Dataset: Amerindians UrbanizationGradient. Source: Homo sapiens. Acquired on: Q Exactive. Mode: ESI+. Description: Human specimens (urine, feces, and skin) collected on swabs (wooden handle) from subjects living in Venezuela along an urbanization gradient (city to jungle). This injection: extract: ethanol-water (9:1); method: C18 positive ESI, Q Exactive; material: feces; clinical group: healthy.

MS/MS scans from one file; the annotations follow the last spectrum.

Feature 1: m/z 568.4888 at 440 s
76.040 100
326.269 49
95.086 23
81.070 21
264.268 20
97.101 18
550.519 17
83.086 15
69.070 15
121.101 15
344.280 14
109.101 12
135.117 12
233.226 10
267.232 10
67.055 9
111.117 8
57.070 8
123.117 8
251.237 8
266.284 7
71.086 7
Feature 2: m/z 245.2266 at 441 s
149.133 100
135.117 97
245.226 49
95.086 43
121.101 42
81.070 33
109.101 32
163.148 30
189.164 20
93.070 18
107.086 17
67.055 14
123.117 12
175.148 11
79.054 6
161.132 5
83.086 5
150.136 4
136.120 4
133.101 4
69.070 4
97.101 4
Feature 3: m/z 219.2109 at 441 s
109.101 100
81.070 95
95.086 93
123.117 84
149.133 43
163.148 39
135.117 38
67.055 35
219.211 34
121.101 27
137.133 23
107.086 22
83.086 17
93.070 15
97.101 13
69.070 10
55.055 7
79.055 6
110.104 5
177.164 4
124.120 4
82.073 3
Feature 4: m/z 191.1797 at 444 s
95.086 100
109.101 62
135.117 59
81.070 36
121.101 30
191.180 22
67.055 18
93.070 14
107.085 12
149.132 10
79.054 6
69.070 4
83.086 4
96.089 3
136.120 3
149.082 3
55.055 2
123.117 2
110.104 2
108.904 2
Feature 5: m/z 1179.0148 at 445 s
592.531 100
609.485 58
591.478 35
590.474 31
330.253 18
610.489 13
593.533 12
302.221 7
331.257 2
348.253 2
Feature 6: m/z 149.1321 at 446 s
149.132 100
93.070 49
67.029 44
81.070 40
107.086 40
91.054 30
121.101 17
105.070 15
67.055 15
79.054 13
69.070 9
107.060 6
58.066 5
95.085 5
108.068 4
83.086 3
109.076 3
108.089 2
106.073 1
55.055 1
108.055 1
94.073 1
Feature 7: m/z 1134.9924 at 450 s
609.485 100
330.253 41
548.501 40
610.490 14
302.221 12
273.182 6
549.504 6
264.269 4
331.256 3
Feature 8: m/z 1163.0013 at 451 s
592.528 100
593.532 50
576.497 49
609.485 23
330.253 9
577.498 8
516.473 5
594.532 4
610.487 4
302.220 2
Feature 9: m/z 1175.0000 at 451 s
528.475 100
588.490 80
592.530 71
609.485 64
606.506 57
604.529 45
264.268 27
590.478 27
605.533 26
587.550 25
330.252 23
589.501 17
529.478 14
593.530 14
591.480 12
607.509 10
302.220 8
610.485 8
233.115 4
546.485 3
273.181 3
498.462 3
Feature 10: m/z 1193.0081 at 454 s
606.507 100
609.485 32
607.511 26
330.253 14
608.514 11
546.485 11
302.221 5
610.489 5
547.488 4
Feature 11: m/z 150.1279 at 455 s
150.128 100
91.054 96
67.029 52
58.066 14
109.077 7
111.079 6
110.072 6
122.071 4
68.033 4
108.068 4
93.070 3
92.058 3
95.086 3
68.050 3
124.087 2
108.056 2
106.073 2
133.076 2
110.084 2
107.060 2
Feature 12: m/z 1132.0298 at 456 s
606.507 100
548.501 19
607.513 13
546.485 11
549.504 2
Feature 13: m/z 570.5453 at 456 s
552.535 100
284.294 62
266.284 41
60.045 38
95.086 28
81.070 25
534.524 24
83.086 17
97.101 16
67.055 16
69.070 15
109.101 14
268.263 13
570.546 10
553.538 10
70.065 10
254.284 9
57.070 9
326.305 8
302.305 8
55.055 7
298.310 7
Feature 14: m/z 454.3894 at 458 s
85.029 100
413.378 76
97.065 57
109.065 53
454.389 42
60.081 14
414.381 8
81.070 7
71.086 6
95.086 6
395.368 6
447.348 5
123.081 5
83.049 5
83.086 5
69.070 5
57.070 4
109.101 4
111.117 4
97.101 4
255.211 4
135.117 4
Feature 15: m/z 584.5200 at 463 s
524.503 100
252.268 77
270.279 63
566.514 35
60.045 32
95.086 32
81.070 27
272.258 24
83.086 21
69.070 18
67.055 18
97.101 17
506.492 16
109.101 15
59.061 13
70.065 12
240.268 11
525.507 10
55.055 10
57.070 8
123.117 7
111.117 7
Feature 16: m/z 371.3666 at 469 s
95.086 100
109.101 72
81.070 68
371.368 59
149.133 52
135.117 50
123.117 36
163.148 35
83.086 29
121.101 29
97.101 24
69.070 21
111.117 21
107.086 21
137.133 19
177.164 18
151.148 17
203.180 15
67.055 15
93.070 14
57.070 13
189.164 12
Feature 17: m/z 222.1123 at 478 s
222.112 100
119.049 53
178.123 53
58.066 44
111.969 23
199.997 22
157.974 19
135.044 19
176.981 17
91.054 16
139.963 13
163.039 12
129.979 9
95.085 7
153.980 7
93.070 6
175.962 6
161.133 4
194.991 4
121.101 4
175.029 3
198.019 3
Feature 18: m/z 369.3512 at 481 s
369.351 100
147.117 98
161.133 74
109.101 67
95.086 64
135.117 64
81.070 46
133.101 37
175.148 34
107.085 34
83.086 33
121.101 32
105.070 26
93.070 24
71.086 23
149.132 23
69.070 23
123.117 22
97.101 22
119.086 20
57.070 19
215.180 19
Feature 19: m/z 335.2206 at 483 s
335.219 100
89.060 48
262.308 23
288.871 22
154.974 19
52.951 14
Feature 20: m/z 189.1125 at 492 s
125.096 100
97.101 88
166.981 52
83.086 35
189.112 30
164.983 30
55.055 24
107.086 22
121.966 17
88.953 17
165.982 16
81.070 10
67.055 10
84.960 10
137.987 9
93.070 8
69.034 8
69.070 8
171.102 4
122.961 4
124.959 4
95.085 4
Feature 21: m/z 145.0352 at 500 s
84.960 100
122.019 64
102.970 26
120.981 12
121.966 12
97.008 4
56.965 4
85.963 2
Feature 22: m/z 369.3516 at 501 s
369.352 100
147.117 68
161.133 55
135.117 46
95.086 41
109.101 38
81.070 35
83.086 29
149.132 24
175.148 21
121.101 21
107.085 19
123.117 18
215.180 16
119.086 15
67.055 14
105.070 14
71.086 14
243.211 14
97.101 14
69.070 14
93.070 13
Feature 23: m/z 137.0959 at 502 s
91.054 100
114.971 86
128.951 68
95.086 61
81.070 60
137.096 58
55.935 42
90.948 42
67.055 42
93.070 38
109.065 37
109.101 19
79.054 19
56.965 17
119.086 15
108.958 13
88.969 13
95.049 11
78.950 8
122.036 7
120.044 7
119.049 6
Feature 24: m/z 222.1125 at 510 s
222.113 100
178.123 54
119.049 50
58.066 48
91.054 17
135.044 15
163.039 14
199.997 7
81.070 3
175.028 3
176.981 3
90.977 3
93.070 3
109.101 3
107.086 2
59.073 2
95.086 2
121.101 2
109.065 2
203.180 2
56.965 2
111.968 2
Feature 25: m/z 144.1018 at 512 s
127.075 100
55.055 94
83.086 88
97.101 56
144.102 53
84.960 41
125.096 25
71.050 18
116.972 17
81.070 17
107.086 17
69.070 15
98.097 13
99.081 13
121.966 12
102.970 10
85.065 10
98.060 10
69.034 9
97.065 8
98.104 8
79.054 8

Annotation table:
1 (568.4888): Ion C34H66NO5+, likely [M+H]+ of C34H65NO5; structure open. Likely class: Carboxylic acids and derivatives.
Possible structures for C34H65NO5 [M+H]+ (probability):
- CC(C)CCCCCCCCCCCC(=O)OC(CCCCCCCCCCCC(C)C)CC(=O)NCC(=O)O 0.48
- other 0.52
Peaks:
- 57.070 C4H9+
- 67.055 C5H7+
- 69.070 C5H9+
- 71.086 C5H11+
- 76.040 C2H6NO2+
- 81.070 C6H9+
- 83.086 C6H11+
- 95.086 C7H11+
- 97.101 C7H13+
- 109.101 C8H13+
- 111.117 C8H15+
- 123.117 C9H15+
- 233.226 C17H29+
- 251.237 C17H31O+
- 264.268 C18H34N+
- 266.284 C18H36N+
- 267.232 C17H31O2+
- 326.269 C19H36NO3+
- 344.280 C19H38NO4+
2 (245.2266): The ion is C18H29+.
Peaks:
- 67.055 C5H7+
- 79.054 C6H7+
- 81.070 C6H9+
- 83.086 C6H11+
- 93.070 C7H9+
- 95.086 C7H11+
- 107.086 C8H11+
- 109.101 C8H13+
- 123.117 C9H15+
- 149.133 C11H17+
- 161.132 C12H17+
- 163.148 C12H19+
- 175.148 C13H19+
- 189.164 C14H21+
- 245.226 C18H29+ (precursor)
3 (219.2109): The ion is C16H27+.
Peaks:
- 55.055 C4H7+
- 67.055 C5H7+
- 69.070 C5H9+
- 79.055 C6H7+
- 81.070 C6H9+
- 83.086 C6H11+
- 93.070 C7H9+
- 95.086 C7H11+
- 97.101 C7H13+
- 107.086 C8H11+
- 109.101 C8H13+
- 123.117 C9H15+
- 137.133 C10H17+
- 149.133 C11H17+
- 163.148 C12H19+
- 177.164 C13H21+
- 219.211 C16H27+ (precursor)
4 (191.1797): The ion is C14H23+.
Peaks:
- 67.055 C5H7+
- 69.070 C5H9+
- 79.054 C6H7+
- 81.070 C6H9+
- 93.070 C7H9+
- 95.086 C7H11+
- 107.085 C8H11+
- 109.101 C8H13+
- 149.132 C11H17+
- 191.180 C14H23+ (precursor)
5 (1179.0148): No annotation.
6 (149.1321): The ion is C11H17+.
Possible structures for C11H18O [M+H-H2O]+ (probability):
- 2-(4-methylcyclohex-3-en-1-yl)but-3-en-2-ol, C=CC(C)(O)C1CC=C(C)CC1 0.11
- Nopol, CC1(C)C2CC=C(CCO)C1C2 0.11
- 2,5,5-trimethyl-6-methylidenebicyclo[2.2.1]heptan-2-ol, C=C1C2CC(CC2(C)O)C1(C)C 0.11
- other 0.67
Peaks:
- 67.055 C5H7+
- 69.070 C5H9+
- 79.054 C6H7+
- 81.070 C6H9+
- 83.086 C6H11+
- 91.054 C7H7+
- 93.070 C7H9+
- 95.085 C7H11+
- 105.070 C8H9+
- 107.086 C8H11+
- 149.132 C11H17+ (precursor)
7 (1134.9924): Unknown.
8 (1163.0013): No confident match or formula.
9 (1175.0000): No annotation.
10 (1193.0081): No annotation.
11 (150.1279): The ion is C10H16N+. Likely class: Benzene and substituted derivatives.
Peaks:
- 58.066 C3H8N+
- 91.054 C7H7+
- 150.128 C10H16N+ (precursor)
12 (1132.0298): Unassigned.
13 (570.5453): Ion C35H72NO4+, likely [M+H]+ of C35H71NO4; structure open. Likely class: Sphingolipids.
Peaks:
- 55.055 C4H7+
- 57.070 C4H9+
- 60.045 C2H6NO+
- 67.055 C5H7+
- 69.070 C5H9+
- 70.065 C4H8N+
- 81.070 C6H9+
- 83.086 C6H11+
- 95.086 C7H11+
- 97.101 C7H13+
- 109.101 C8H13+
- 254.284 C17H36N+
- 266.284 C18H36N+
- 268.263 C17H34NO+
- 284.294 C18H38NO+
- 298.310 C19H40NO+
- 302.305 C18H40NO2+
- 326.305 C20H40NO2+
- 534.524 C35H68NO2+
- 552.535 C35H70NO3+
- 570.546 C35H72NO4+ (precursor)
14 (454.3894): CAR 20:1, C27H51NO4, [M+H]+; acylcarnitine by its class-specific fragments. Double-bond position and branching are not determined.
Peaks:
- 57.070 C4H9+
- 60.081 C3H10N+
- 69.070 C5H9+
- 71.086 C5H11+
- 81.070 C6H9+
- 83.049 C5H7O+
- 83.086 C6H11+
- 85.029 C4H5O2+
- 95.086 C7H11+
- 97.065 C6H9O+
- 97.101 C7H13+
- 109.065 C7H9O+
- 109.101 C8H13+
- 111.117 C8H15+
- 123.081 C8H11O+
- 454.389 C27H52NO4+ (precursor)
15 (584.5200): Ion C35H70NO5+, likely [M+H]+ of C35H69NO5; structure open.
Peaks:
- 55.055 C4H7+
- 57.070 C4H9+
- 60.045 C2H6NO+
- 67.055 C5H7+
- 69.070 C5H9+
- 70.065 C4H8N+
- 81.070 C6H9+
- 83.086 C6H11+
- 95.086 C7H11+
- 97.101 C7H13+
- 109.101 C8H13+
- 111.117 C8H15+
- 123.117 C9H15+
- 240.268 C16H34N+
- 252.268 C17H34N+
- 270.279 C17H36NO+
- 272.258 C16H34NO2+
- 506.492 C33H64NO2+
- 524.503 C33H66NO3+
- 566.514 C35H68NO4+
16 (371.3666): The ion is C27H47+. Likely class: Steroids and steroid derivatives.
Peaks:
- 57.070 C4H9+
- 67.055 C5H7+
- 69.070 C5H9+
- 81.070 C6H9+
- 83.086 C6H11+
- 93.070 C7H9+
- 95.086 C7H11+
- 97.101 C7H13+
- 107.086 C8H11+
- 109.101 C8H13+
- 111.117 C8H15+
- 123.117 C9H15+
- 137.133 C10H17+
- 149.133 C11H17+
- 151.148 C11H19+
- 163.148 C12H19+
- 177.164 C13H21+
- 189.164 C14H21+
- 203.180 C15H23+
- 371.368 C27H47+ (precursor)
17 (222.1123): The ion is C12H16NO3+.
Possible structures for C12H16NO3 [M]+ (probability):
- C[N+](C)(C)CC(=O)c1ccc(C(=O)O)cc1 (in silico) 0.10
- C[N+](C)(C)C(C(=O)O)C(=O)c1ccccc1 (in silico) 0.10
- other 0.80
Peaks:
- 58.066 C3H8N+
- 91.054 C7H7+
- 93.070 C7H9+
- 95.085 C7H11+
- 119.049 C8H7O+
- 135.044 C8H7O2+
- 163.039 C9H7O3+
- 178.123 C11H16NO+
- 222.112 C12H16NO3+ (precursor)
18 (369.3512): The ion is C27H45+.
Peaks:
- 57.070 C4H9+
- 69.070 C5H9+
- 71.086 C5H11+
- 81.070 C6H9+
- 83.086 C6H11+
- 93.070 C7H9+
- 95.086 C7H11+
- 97.101 C7H13+
- 105.070 C8H9+
- 107.085 C8H11+
- 109.101 C8H13+
- 119.086 C9H11+
- 123.117 C9H15+
- 147.117 C11H15+
- 149.132 C11H17+
- 161.133 C12H17+
- 175.148 C13H19+
- 215.180 C16H23+
- 369.351 C27H45+ (precursor)
19 (335.2206): Unassigned.
20 (189.1125): Ion C9H17O4+, likely [M+H]+ of C9H16O4; structure open.
Possible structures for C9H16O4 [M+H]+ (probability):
- Azelaic acid, O=C(O)CCCCCCCC(=O)O 0.14
- other 0.86
Peaks:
- 55.055 C4H7+
- 67.055 C5H7+
- 69.034 C4H5O+
- 69.070 C5H9+
- 81.070 C6H9+
- 83.086 C6H11+
- 93.070 C7H9+
- 95.085 C7H11+
- 97.101 C7H13+
- 107.086 C8H11+
- 125.096 C8H13O+
- 171.102 C9H15O3+
- 189.112 C9H17O4+ (precursor)
21 (145.0352): No confident match or formula.
22 (369.3516): The ion is C27H45+. Likely class: Steroids and steroid derivatives.
Peaks:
- 67.055 C5H7+
- 69.070 C5H9+
- 71.086 C5H11+
- 81.070 C6H9+
- 83.086 C6H11+
- 93.070 C7H9+
- 95.086 C7H11+
- 97.101 C7H13+
- 105.070 C8H9+
- 107.085 C8H11+
- 109.101 C8H13+
- 119.086 C9H11+
- 123.117 C9H15+
- 147.117 C11H15+
- 149.132 C11H17+
- 161.133 C12H17+
- 175.148 C13H19+
- 215.180 C16H23+
- 243.211 C18H27+
- 369.352 C27H45+ (precursor)
23 (137.0959): The ion is C9H13O+.
Peaks:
- 67.055 C5H7+
- 79.054 C6H7+
- 81.070 C6H9+
- 91.054 C7H7+
- 93.070 C7H9+
- 95.049 C6H7O+
- 95.086 C7H11+
- 109.065 C7H9O+
- 109.101 C8H13+
- 119.086 C9H11+
- 137.096 C9H13O+ (precursor)
24 (222.1125): The ion is C12H16NO3+.
Possible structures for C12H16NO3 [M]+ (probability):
- C[N+](C)(C)CC(=O)c1ccc(C(=O)O)cc1 (in silico) 0.10
- C[N+](C)(C)C(C(=O)O)C(=O)c1ccccc1 (in silico) 0.10
- other 0.80
Peaks:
- 58.066 C3H8N+
- 81.070 C6H9+
- 91.054 C7H7+
- 93.070 C7H9+
- 95.086 C7H11+
- 107.086 C8H11+
- 109.101 C8H13+
- 119.049 C8H7O+
- 135.044 C8H7O2+
- 163.039 C9H7O3+
- 178.123 C11H16NO+
- 222.113 C12H16NO3+ (precursor)
25 (144.1018): Ion formula probably C7H14NO2+.
Peaks:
- 55.055 C4H7+
- 69.034 C4H5O+
- 69.070 C5H9+
- 71.050 C4H7O+
- 79.054 C6H7+
- 81.070 C6H9+
- 83.086 C6H11+
- 85.065 C5H9O+
- 97.065 C6H9O+
- 98.060 C5H8NO+
- 98.097 C6H12N+
- 99.081 C6H11O+
- 127.075 C7H11O2+
- 144.102 C7H14NO2+ (precursor)
